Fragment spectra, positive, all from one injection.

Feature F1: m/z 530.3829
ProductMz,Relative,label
67.055,4,C5H7+
79.055,7,C6H7+
81.070,20,C6H9+
91.055,4,C7H7+
92.003,5,
93.070,23,C7H9+
95.050,17,C6H7O+
95.086,13,C7H11+
97.065,4,C6H9O+
105.070,14,C8H9+
107.086,21,C8H11+
109.065,6,C7H9O+
109.101,4,C8H13+
113.060,4,C6H9O2+
119.085,20,C9H11+
121.101,13,C9H13+
123.080,6,C8H11O+
131.086,6,C10H11+
133.101,15,C10H13+
135.080,5,C9H11O+
143.085,6,C11H11+
145.101,18,C11H13+
147.117,22,C11H15+
151.112,4,C10H15O+
157.101,13,C12H13+
159.117,14,C12H15+
171.117,6,C13H15+
173.133,13,C13H17+
197.133,4,C15H17+
199.148,13,C15H19+
215.143,6,C15H19O+
227.144,4,C16H19O+
245.153,31,C16H21O2+
263.164,44,C16H23O3+
449.303,15,C30H41O3+ (loss of C2H11NO2)
530.387,100,precursor
Assignment: Ion formula C32H52NO5+; adduct and structure open. RT 4.5 min.

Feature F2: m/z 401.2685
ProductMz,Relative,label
67.055,29,C5H7+
69.071,17,C5H9+
71.050,14,C4H7O+
79.055,34,C6H7+
81.071,57,C6H9+
91.055,32,C7H7+
93.070,100,C7H9+
95.050,27,C6H7O+
95.086,53,C7H11+
97.065,19,C6H9O+
105.070,49,C8H9+
107.086,86,C8H11+
109.065,19,C7H9O+
109.102,34,C8H13+
113.060,14,C6H9O2+
119.086,42,C9H11+
121.065,13,C8H9O+
121.101,24,C9H13+
123.081,34,C8H11O+
129.070,14,C10H9+
131.086,31,C10H11+
133.101,48,C10H13+
135.081,20,C9H11O+
135.117,76,C10H15+
143.086,22,C11H11+
145.101,34,C11H13+
147.117,18,C11H15+
149.096,13,C10H13O+
157.101,29,C12H13+
169.101,15,C13H13+
171.117,18,C13H15+
185.133,19,C14H17+
231.137,14,C15H19O2+
365.248,24,C25H33O2+ (loss of 2 H2O)
383.258,37,C25H35O3+ (loss of H2O)
401.269,44,precursor
Assignment: Ion formula C25H37O4+; adduct and structure open. RT 4.5 min.

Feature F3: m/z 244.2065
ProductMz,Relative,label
57.071,2,
58.066,5,C3H8N+
67.055,2,
69.071,3,
79.055,2,
81.071,8,C6H9+
84.082,11,C5H10N+
91.055,16,C7H7+
93.071,7,C7H9+
95.086,13,C7H11+
96.082,2,
98.097,12,C6H12N+
105.070,21,C8H9+
107.086,8,C8H11+
109.102,6,C8H13+
110.097,15,C7H12N+
119.086,9,C9H11+
121.102,13,C9H13+
122.097,1,
123.117,3,
131.086,9,C10H11+
133.101,10,C10H13+
135.117,1,
145.102,6,C11H13+ (loss of C6H13N)
147.117,100,C11H15+ (loss of C6H11N)
159.116,1,
161.132,9,C12H17+ (loss of C5H9N)
162.128,5,C11H16N+ (loss of C6H10)
164.144,1,
175.148,3,
187.148,6,C14H19+ (loss of C3H7N)
202.159,3,
203.180,56,C15H23+ (loss of C2H3N)
244.206,80,precursor
Assignment: Ion formula C17H26N+; adduct and structure open. RT 4.6 min.

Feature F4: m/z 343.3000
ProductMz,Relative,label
67.055,11,C5H7+
69.070,12,C5H9+
81.071,36,C6H9+
93.070,32,C7H9+
95.086,53,C7H11+
105.070,16,C8H9+
107.086,42,C8H11+
109.102,47,C8H13+
119.086,25,C9H11+
121.101,33,C9H13+
123.117,23,C9H15+
131.085,13,C10H11+
133.101,19,C10H13+
135.117,32,C10H15+
137.132,10,C10H17+
145.101,15,C11H13+
147.117,26,C11H15+
149.133,33,C11H17+
157.101,9,C12H13+
159.117,23,C12H15+
161.132,21,C12H17+
163.148,24,C12H19+
173.132,18,C13H17+
175.148,17,C13H19+
177.164,12,C13H21+
187.148,32,C14H19+
189.164,19,C14H21+
191.179,35,C14H23+
201.164,18,C15H21+
203.179,15,C15H23+
215.179,15,C16H23+
217.195,13,C16H25+
229.195,9,C17H25+
241.195,9,C18H25+
325.289,77,C24H37+ (loss of H2O)
343.299,100,precursor
Assignment: Ion formula C24H39O+; adduct and structure open. RT 4.5 min.

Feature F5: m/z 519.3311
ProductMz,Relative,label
67.055,34,C5H7+
69.071,32,C5H9+
79.055,35,C6H7+
81.071,65,C6H9+
83.050,18,C5H7O+
91.055,27,C7H7+
93.070,62,C7H9+
95.050,25,C6H7O+
95.086,69,C7H11+
97.065,71,C6H9O+
105.070,69,C8H9+
107.049,7,C7H7O+
107.086,51,C8H11+
109.065,13,C7H9O+
109.101,19,C8H13+
117.070,7,C9H9+
119.086,50,C9H11+
121.101,45,C9H13+
123.081,18,C8H11O+
125.060,34,C7H9O2+
131.086,33,C10H11+
133.101,28,C10H13+
135.117,22,C10H15+
143.086,8,C11H11+
145.101,65,C11H13+
147.117,20,C11H15+
159.117,50,C12H15+
161.133,53,C12H17+
163.112,15,C11H15O+
173.132,17,C13H17+
201.164,100,C15H21+
219.174,68,C15H23O+
237.185,20,C15H25O2+
328.162,17,
382.290,7,
501.322,24,C30H45O6+ (loss of H2O)
Assignment: Ion formula C30H47O7+; adduct and structure open. RT 4.6 min.

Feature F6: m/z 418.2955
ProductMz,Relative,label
67.055,9,C5H7+
69.071,9,C5H9+
79.055,14,C6H7+
81.071,66,C6H9+
93.071,70,C7H9+
95.050,28,C6H7O+
95.086,34,C7H11+
105.070,74,C8H9+
107.086,29,C8H11+
109.102,19,C8H13+
119.086,43,C9H11+
121.102,19,C9H13+
123.081,23,C8H11O+
131.086,34,C10H11+
133.101,40,C10H13+
135.117,18,C10H15+
143.086,36,C11H11+
145.101,25,C11H13+
147.117,18,C11H15+
157.102,35,C12H13+
159.117,19,C12H15+
169.101,15,C13H13+
171.117,23,C13H15+
183.118,16,C14H15+
185.133,20,C14H17+
197.132,23,C15H17+
199.148,30,C15H19+
215.143,10,C15H19O+
219.138,18,C14H19O2+
233.154,20,C15H21O2+
235.132,60,C14H19O3+
245.154,37,C16H21O2+
347.239,19,C25H31O+ (loss of H9NO3)
365.248,53,C25H33O2+ (loss of 2 H2O + NH3)
383.260,100,C25H35O3+ (loss of H2O + NH3)
401.269,32,C25H37O4+ (loss of NH3)
Assignment: Ion formula C25H40NO4+; adduct and structure open. RT 4.6 min.

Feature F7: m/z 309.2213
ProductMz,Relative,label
67.055,15,C5H7+
69.071,15,C5H9+
79.055,24,C6H7+
81.071,43,C6H9+
91.055,28,C7H7+
93.070,79,C7H9+
95.050,47,C6H7O+
95.086,42,C7H11+
97.065,22,C6H9O+
105.070,65,C8H9+
107.086,51,C8H11+
109.065,12,C7H9O+
109.102,27,C8H13+
117.070,16,C9H9+
119.086,63,C9H11+
121.065,13,C8H9O+
121.101,100,C9H13+
131.086,38,C10H11+
133.101,51,C10H13+
135.116,11,C10H15+
143.086,27,C11H11+
145.101,56,C11H13+
147.117,15,C11H15+
156.093,11,C12H12+•
157.101,41,C12H13+
159.117,42,C12H15+
169.101,12,C13H13+
171.117,18,C13H15+
173.132,21,C13H17+
175.148,11,C13H19+
183.116,11,C14H15+
185.133,11,C14H17+
187.112,10,C13H15O+
187.148,20,C14H19+
199.148,11,C15H19+
309.221,51,precursor
Assignment: Ion formula C22H29O+; adduct and structure open. RT 4.5 min.

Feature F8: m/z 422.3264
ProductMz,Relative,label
69.071,1,
71.050,8,C4H7O+
79.055,1,
81.071,6,C6H9+
83.050,2,
83.086,3,
85.065,6,C5H9O+
87.045,8,C4H7O2+
93.071,5,C7H9+
95.049,2,
95.086,12,C7H11+
97.065,3,
97.102,5,C7H13+
105.070,4,
107.086,17,C8H11+
109.066,2,
109.102,3,
119.086,4,C9H11+
121.101,4,C9H13+
123.080,1,
125.096,28,C8H13O+
133.101,4,
135.117,2,
137.096,1,
141.092,2,
143.107,100,C8H15O2+
145.101,1,
147.117,5,C11H15+
149.132,2,
157.101,4,C12H13+
159.117,5,C12H15+
199.148,3,
217.159,3,
235.169,12,C15H23O2+
382.252,2,
382.292,1,
Assignment: Ion formula C25H44NO4+; adduct and structure open. RT 4.7 min.

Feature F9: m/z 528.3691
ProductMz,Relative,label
67.055,29,C5H7+
79.055,22,C6H7+
81.071,99,C6H9+
91.055,34,C7H7+
93.071,87,C7H9+
95.050,39,C6H7O+
95.086,65,C7H11+
97.065,25,C6H9O+
105.070,100,C8H9+
107.086,67,C8H11+
109.065,29,C7H9O+
109.101,13,C8H13+
119.086,54,C9H11+
121.065,14,C8H9O+
121.101,61,C9H13+
123.081,33,C8H11O+
129.070,22,C10H9+
131.086,85,C10H11+
133.101,67,C10H13+
143.086,37,C11H11+
145.101,65,C11H13+
147.080,14,C10H11O+
147.117,26,C11H15+
149.097,45,C10H13O+
155.086,13,C12H11+
157.101,42,C12H13+
159.080,14,C11H11O+
159.117,39,C12H15+
161.132,13,C12H17+
171.117,24,C13H15+
173.096,12,C12H13O+
183.117,14,C14H15+
185.133,22,C14H17+
195.117,26,C15H15+
447.288,31,C30H39O3+ (loss of C2H11NO2)
465.299,29,C30H41O4+ (loss of C2H9NO)
Assignment: Ion C32H50NO5+, likely [M+NH4]+ of C32H46O5; structure open. RT 4.7 min.

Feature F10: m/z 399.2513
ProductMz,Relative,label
55.055,22,C4H7+
57.071,62,C4H9+
59.050,4,C3H7O+
81.071,3,
83.086,18,C6H11+
83.114,1,
93.071,3,
95.086,2,
98.985,18,H4O4P+
101.097,39,C6H13O+
107.086,7,
121.101,3,
125.000,3,C2H6O4P+
135.081,2,
143.010,11,C2H8O5P+
149.095,2,
159.118,2,
199.073,60,C6H16O5P+
249.263,2,
257.151,4,
296.295,3,
299.162,76,C12H28O6P+
299.196,3,
363.237,2,
382.253,5,
382.295,6,
382.339,2,
399.251,100,precursor
Assignment: Putatively Tri(butoxyethyl)phosphate (C18H39O7P, [M+H]+): C(CCC)OCCOP(=O)(OCCOCCCC)OCCOCCCC. Class: Organic acids and derivatives / Organic phosphoric acids and derivatives. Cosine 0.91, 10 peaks. RT 4.7 min.

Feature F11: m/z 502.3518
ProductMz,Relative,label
67.055,32,C5H7+
71.050,28,C4H7O+
79.055,29,C6H7+
81.070,82,C6H9+
91.055,31,C7H7+
93.070,100,C7H9+
95.049,71,C6H7O+
95.086,65,C7H11+
97.065,25,C6H9O+
105.070,86,C8H9+
107.086,94,C8H11+
109.065,39,C7H9O+
109.101,33,C8H13+
113.060,40,C6H9O2+
119.085,79,C9H11+
121.101,51,C9H13+
123.080,43,C8H11O+
131.085,39,C10H11+
133.101,68,C10H13+
135.080,32,C9H11O+
143.085,40,C11H11+
145.101,57,C11H13+
147.117,58,C11H15+
157.101,74,C12H13+
159.116,65,C12H15+
169.101,25,C13H13+
171.117,22,C13H15+
173.132,48,C13H17+
183.116,24,C14H15+
197.132,29,C15H17+
199.147,52,C15H19+
215.143,23,C15H19O+
217.158,23,C15H21O+
227.142,26,C16H19O+
245.153,82,C16H21O2+
263.163,67,C16H23O3+
Assignment: Ion formula probably C30H48NO5+. RT 4.5 min.

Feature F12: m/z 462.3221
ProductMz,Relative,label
69.071,3,C5H9+
81.071,13,C6H9+
87.045,4,C4H7O2+
93.070,20,C7H9+
95.050,10,C6H7O+
95.086,16,C7H11+
105.071,10,C8H9+
107.086,16,C8H11+
109.065,5,C7H9O+
109.102,7,C8H13+
111.081,3,C7H11O+
113.059,3,C6H9O2+
119.086,10,C9H11+
121.102,13,C9H13+
123.081,5,C8H11O+
131.086,6,C10H11+
133.101,6,C10H13+
135.081,3,C9H11O+
135.117,17,C10H15+
137.097,6,C9H13O+
145.101,13,C11H13+
147.081,4,C10H11O+
147.117,11,C11H15+
149.097,6,C10H13O+
149.133,3,C11H17+
159.117,6,C12H15+
161.133,5,C12H17+
163.112,5,C11H15O+
173.132,5,C13H17+
183.103,4,C10H15O3+
187.149,3,C14H19+
201.164,3,C15H21+
235.170,6,C15H23O2+
247.134,3,C15H19O3+
417.266,5,C25H37O5+ (loss of C2H7N)
462.323,100,precursor
Assignment: Ion formula C27H44NO5+; adduct and structure open. RT 4.6 min.

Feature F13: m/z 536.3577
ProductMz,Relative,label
59.050,100,C3H7O+
67.055,11,C5H7+
71.050,7,C4H7O+
79.055,9,C6H7+
81.071,33,C6H9+
91.055,7,C7H7+
93.071,38,C7H9+
95.050,17,C6H7O+
95.086,25,C7H11+
97.066,9,C6H9O+
105.071,24,C8H9+
107.086,23,C8H11+
109.066,12,C7H9O+
109.102,18,C8H13+
111.081,11,C7H11O+
119.086,22,C9H11+
121.102,26,C9H13+
123.081,35,C8H11O+
125.097,11,C8H13O+
131.086,10,C10H11+
133.102,17,C10H13+
135.118,10,C10H15+
137.096,20,C9H13O+
145.102,25,C11H13+
147.118,17,C11H15+
159.118,17,C12H15+
161.133,8,C12H17+
173.133,8,C13H17+
175.113,9,C12H15O+
187.149,9,C14H19+
201.165,9,C15H21+
215.143,7,C15H19O+
219.176,6,C15H23O+
233.154,8,C15H21O2+
251.165,26,C15H23O3+
269.175,12,C15H25O4+
Assignment: Ion C30H50NO7+, likely [M+NH4]+ of C30H46O7; structure open. RT 4.7 min.

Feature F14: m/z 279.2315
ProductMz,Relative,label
55.055,4,
67.055,80,C5H7+
69.071,10,C5H9+
79.055,8,C6H7+
81.070,100,C6H9+
83.086,7,C6H11+
93.070,10,C7H9+
95.086,96,C7H11+
97.101,4,
105.070,4,
107.049,3,
107.086,9,C8H11+
109.101,33,C8H13+
119.085,4,
121.101,9,C9H13+
123.117,20,C9H15+
131.086,7,C10H11+
133.101,4,C10H13+
135.117,9,C10H15+
137.132,14,C10H17+
145.101,3,
147.117,4,
149.096,4,
149.133,6,C11H17+
151.148,7,C11H19+
159.116,7,
161.132,3,
163.111,4,
173.132,11,
181.122,3,
187.147,3,
195.137,3,
209.153,5,C13H21O2+ (loss of C5H10)
223.169,5,C14H23O2+ (loss of C4H8)
261.222,6,C18H29O+ (loss of H2O)
279.231,48,precursor
Assignment: Ion formula C18H31O2+; adduct and structure open. Likely class: Fatty Acyls. RT 4.5 min.

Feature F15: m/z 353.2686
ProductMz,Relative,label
55.055,4,C4H7+
67.055,45,C5H7+
69.071,9,C5H9+
79.055,22,C6H7+
81.071,66,C6H9+
83.086,6,C6H11+
91.055,12,C7H7+
93.070,36,C7H9+
95.086,47,C7H11+
97.101,4,C7H13+
105.070,10,C8H9+
107.086,27,C8H11+
109.102,31,C8H13+
117.070,7,C9H9+
119.086,16,C9H11+
121.101,31,C9H13+
123.117,17,C9H15+
131.086,16,C10H11+
133.101,15,C10H13+
135.117,30,C10H15+
137.132,6,C10H17+
145.101,13,C11H13+
147.117,12,C11H15+
149.133,25,C11H17+
151.148,3,
159.117,12,C12H15+
161.133,11,C12H17+
163.148,18,C12H19+
173.132,18,C13H17+
187.148,9,C14H19+
233.226,2,
243.210,30,C18H27+
261.221,100,C18H29O+ (loss of C3H8O3)
279.232,4,
335.257,14,C21H35O3+ (loss of H2O)
353.269,55,precursor
Assignment: Ion formula C21H37O4+; adduct and structure open. Likely class: Fatty Acyls. RT 4.5 min.

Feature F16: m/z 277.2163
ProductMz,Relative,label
55.055,13,C4H7+
67.055,37,C5H7+
69.071,16,C5H9+
71.086,38,C5H11+
79.055,49,C6H7+
81.071,61,C6H9+
83.086,11,C6H11+
91.055,25,C7H7+
93.070,79,C7H9+
95.049,7,C6H7O+
95.086,34,C7H11+
97.065,5,C6H9O+
99.081,24,C6H11O+
105.070,16,C8H9+
107.086,53,C8H11+
109.102,24,C8H13+
119.086,20,C9H11+
121.101,54,C9H13+
131.085,10,C10H11+
133.101,21,C10H13+
135.117,61,C10H15+
137.096,4,C9H13O+
147.117,11,C11H15+
149.133,17,C11H17+
151.112,13,C10H15O+
159.117,9,C12H15+
161.132,14,C12H17+
163.111,8,C11H15O+
167.107,5,C10H15O2+
171.116,4,
179.143,56,C12H19O+ (loss of C6H10O)
189.127,4,C13H17O+ (loss of C5H12O)
221.153,4,C14H21O2+ (loss of C4H8)
235.170,17,C15H23O2+ (loss of C3H6)
259.205,15,C18H27O+ (loss of H2O)
277.216,100,precursor
Assignment: Ion formula C18H29O2+; adduct and structure open. RT 4.6 min.

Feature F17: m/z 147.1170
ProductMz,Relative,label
55.055,4,C4H7+ (loss of C7H8)
64.928,2,
67.055,6,C5H7+ (loss of C6H8)
69.071,3,C5H9+ (loss of C6H6)
79.055,8,C6H7+ (loss of C5H8)
81.071,4,C6H9+ (loss of C5H6)
91.055,47,C7H7+ (loss of C4H8)
93.071,6,C7H9+ (loss of C4H6)
105.070,70,C8H9+ (loss of C3H6)
117.070,1,
119.086,38,C9H11+ (loss of C2H4)
123.965,12,
145.102,3,
147.117,100,precursor
Assignment: Ion formula C11H15+; adduct and structure open. RT 4.6 min.

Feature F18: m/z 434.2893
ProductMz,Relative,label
67.055,10,C5H7+
79.054,33,C6H7+
81.070,41,C6H9+
91.055,19,C7H7+
93.070,60,C7H9+
95.049,26,C6H7O+
95.086,25,C7H11+
97.065,20,C6H9O+
105.070,31,C8H9+
107.086,62,C8H11+
109.065,28,C7H9O+
109.101,23,C8H13+
119.086,25,C9H11+
121.065,12,C8H9O+
121.101,32,C9H13+
131.085,32,C10H11+
133.101,50,C10H13+
135.080,37,C9H11O+
135.116,100,C10H15+
137.060,34,C8H9O2+
143.085,31,C11H11+
145.101,29,C11H13+
147.080,13,C10H11O+
147.116,11,C11H15+
149.096,12,C10H13O+
159.117,20,C12H15+
175.112,9,C12H15O+
175.148,13,C13H19+
185.133,11,C14H17+
203.142,11,C14H19O+
231.137,10,C15H19O2+
381.241,26,C25H33O3+ (loss of 2 H2O + NH3)
382.269,15,
382.308,17,
399.252,39,C25H35O4+ (loss of H2O + NH3)
417.263,11,C25H37O5+ (loss of NH3)
Assignment: Ion C25H40NO5+, likely [M+NH4]+ of C25H36O5; structure open. RT 4.5 min.

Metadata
Species: Globba schomburgkii
Acquired on: Q Exactive
Extract: ethyl acetate (100%)
Method: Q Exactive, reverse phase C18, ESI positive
Material: leaves
Dataset: sdiv ecometabolomics toydataset
